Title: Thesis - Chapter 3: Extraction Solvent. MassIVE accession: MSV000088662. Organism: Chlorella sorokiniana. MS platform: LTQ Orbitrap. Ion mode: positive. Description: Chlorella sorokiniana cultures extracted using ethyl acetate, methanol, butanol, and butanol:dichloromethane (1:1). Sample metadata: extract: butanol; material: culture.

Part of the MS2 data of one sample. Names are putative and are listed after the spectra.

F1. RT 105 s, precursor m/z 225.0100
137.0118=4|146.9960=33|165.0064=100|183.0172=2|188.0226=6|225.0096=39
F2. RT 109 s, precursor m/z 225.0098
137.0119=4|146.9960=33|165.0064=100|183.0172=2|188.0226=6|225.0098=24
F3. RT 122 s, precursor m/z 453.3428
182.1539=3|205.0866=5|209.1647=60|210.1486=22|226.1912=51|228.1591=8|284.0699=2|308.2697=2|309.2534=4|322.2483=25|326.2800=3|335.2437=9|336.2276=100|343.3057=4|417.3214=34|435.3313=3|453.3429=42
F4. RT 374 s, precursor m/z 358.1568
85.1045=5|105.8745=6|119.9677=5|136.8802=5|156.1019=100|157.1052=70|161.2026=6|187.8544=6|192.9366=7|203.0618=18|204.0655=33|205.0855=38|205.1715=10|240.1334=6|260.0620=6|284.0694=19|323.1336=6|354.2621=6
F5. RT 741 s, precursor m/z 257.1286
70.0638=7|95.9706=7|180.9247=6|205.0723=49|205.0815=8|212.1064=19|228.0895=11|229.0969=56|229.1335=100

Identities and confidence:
F1 (225.0100): The ion is C7H10KN2O2S+.
F2 (225.0098): Assigned ions: 165.0064 C5H6KN2O2+, 146.9960 C5H4KN2O+, 137.0119 C4H6KN2O+. The ion is C7H10KN2O2S+.
F3 (453.3428): Ion formula probably C24H45N4O4+.
F4 (358.1568): Not annotated.
F5 (257.1286): The ion is C15H17N2O2+.
